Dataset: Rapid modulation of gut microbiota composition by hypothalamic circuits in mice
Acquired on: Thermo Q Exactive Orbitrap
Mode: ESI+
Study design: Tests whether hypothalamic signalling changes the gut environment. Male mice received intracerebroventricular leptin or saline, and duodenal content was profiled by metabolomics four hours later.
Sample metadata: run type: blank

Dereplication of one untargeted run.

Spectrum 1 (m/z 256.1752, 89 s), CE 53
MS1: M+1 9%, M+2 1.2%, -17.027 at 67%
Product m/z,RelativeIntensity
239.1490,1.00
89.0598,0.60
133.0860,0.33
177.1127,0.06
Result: [M+NH4]+ of C10H22O6: pentaethylene glycol, OCCOCCOCCOCCOCCO. Likely class: Organooxygen compounds. (p = 0.91).
Possible structures for C10H22O6 [M+NH4]+ (probability): pentaethylene glycol, OCCOCCOCCOCCOCCO (0.91); something else (0.09)

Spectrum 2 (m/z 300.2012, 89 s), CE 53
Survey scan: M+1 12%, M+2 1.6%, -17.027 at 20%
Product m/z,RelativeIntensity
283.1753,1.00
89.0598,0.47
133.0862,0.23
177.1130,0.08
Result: Peaks explained: 283.1753 C12H27O7+, 133.0862 C6H13O3+, 89.0598 C4H9O2+. [M+NH4]+ of C12H26O7: Hexaethylene glycol, OCCOCCOCCOCCOCCOCCO. Likely class: Organooxygen compounds. (p = 0.92).
Possible structures for C12H26O7 [M+NH4]+ (probability): Hexaethylene glycol, OCCOCCOCCOCCOCCOCCO (0.92); something else (0.08)

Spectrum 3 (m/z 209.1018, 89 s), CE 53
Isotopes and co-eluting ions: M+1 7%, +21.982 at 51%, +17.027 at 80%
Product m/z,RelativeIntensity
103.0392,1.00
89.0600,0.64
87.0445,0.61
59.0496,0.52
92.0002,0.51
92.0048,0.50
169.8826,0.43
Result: Composition C8H17O6+; not identified further. (p = 0.99)

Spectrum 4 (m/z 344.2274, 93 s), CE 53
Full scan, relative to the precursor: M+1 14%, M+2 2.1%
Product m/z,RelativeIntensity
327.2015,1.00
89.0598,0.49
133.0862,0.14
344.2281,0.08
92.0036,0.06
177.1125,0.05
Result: [M+NH4]+ of C14H30O8: heptaethylene glycol, OCCOCCOCCOCCOCCOCCOCCO, or an isomer much like it. Likely class: Organooxygen compounds. (p = 0.94).
Possible structures for C14H30O8 [M+NH4]+ (probability): heptaethylene glycol, OCCOCCOCCOCCOCCOCCOCCO (0.46); something else (0.54)

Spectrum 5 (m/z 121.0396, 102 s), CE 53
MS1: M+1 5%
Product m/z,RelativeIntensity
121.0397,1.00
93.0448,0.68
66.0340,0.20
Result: Fragment formulas: 93.0448 C5H5N2+, 66.0340 C4H4N+. Composition C6H5N2O+; not identified further. (p = 0.99)

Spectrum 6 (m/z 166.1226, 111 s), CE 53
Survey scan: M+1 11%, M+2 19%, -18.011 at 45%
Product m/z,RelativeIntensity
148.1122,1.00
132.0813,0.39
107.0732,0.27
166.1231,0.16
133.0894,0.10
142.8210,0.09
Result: Peaks explained: 148.1122 C10H14N+, 132.0813 C9H10N+. Composition C10H16NO+; not identified further. (p = 1.00)

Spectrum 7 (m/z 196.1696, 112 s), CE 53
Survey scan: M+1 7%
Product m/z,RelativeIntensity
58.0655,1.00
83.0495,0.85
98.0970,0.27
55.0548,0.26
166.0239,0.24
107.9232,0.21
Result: Composition C12H22NO+; not identified further. (p = 0.99)

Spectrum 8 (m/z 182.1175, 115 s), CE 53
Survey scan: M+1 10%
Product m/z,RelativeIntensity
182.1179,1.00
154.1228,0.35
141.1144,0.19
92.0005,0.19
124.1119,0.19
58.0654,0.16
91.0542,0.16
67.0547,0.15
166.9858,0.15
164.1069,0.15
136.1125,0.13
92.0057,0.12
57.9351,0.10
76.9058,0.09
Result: Composition C10H16NO2+; not identified further. (p = 0.93)

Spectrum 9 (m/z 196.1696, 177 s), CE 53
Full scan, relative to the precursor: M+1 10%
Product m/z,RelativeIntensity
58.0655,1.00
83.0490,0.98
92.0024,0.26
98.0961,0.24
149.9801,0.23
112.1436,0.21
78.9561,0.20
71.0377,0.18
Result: Composition C12H22NO+; not identified further. (p = 0.99)

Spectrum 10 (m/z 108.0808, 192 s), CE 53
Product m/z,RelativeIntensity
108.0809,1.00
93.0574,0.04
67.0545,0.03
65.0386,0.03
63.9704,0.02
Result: Composition C7H10N+; not identified further. (p = 1.00)

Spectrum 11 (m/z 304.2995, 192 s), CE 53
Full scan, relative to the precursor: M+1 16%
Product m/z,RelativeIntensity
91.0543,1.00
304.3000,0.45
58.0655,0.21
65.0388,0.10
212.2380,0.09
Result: Composition C21H38N+; not identified further. Likely class: Benzene and substituted derivatives. (p = 1.00)

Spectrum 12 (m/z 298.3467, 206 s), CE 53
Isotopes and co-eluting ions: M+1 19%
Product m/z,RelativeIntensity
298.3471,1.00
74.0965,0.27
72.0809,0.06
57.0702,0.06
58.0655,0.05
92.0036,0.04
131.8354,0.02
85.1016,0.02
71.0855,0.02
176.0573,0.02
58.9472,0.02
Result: Main product ions: 74.0965 C4H12N+, 72.0809 C4H10N+. Composition C20H44N+; not identified further. Likely class: Organonitrogen compounds. (p = 1.00)

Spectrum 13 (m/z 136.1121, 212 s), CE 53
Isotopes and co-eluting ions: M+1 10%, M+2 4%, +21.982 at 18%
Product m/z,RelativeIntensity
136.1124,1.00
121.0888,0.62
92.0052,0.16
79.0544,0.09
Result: Composition C9H14N+; not identified further. (p = 1.00)

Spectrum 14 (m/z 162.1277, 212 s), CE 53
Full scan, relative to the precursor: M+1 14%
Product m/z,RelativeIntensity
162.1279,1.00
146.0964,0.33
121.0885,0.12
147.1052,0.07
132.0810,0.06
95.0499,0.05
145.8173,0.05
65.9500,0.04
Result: Composition C11H16N+; not identified further. (p = 0.99)

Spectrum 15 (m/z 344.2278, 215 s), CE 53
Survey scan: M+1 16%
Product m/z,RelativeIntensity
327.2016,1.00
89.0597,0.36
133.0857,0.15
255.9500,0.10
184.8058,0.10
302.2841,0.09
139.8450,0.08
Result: Main product ions: 327.2016 C14H31O8+, 133.0857 C6H13O3+, 89.0597 C4H9O2+. [M+NH4]+ of C14H30O8: heptaethylene glycol, OCCOCCOCCOCCOCCOCCOCCO, or an isomer much like it. Likely class: Organooxygen compounds. (p = 0.93).
Possible structures for C14H30O8 [M+NH4]+ (probability): heptaethylene glycol, OCCOCCOCCOCCOCCOCCOCCO (0.46); something else (0.54)

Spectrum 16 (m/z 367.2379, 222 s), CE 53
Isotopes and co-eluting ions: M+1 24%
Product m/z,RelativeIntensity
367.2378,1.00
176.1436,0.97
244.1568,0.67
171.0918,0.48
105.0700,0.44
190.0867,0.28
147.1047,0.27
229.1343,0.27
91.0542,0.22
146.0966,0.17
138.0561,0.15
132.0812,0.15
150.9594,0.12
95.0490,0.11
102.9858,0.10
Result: Fragments: 176.1436 C12H18N+, 171.0918 C11H11N2+, 105.0700 C8H9+. Ion C23H31N2O2+, likely [M+H]+ of C23H30N2O2; structure open. (p = 0.81).
Possible structures for C23H30N2O2 [M+H]+ (probability): 2-Benzyl-2-dimethylamino-1-(4-morpholinophenyl)-1-butanone, CCC(Cc1ccccc1)(C(=O)c1ccc(N2CCOCC2)cc1)N(C)C (0.25); something else (0.75)

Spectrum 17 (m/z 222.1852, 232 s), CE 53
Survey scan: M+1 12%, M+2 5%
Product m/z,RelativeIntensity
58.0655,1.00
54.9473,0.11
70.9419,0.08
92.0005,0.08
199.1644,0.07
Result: Composition C14H24NO+; not identified further. (p = 0.92)

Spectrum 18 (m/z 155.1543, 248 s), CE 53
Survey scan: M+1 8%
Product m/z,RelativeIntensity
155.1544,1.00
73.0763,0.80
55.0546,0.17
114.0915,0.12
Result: Composition C9H19N2+; not identified further. (p = 0.98)
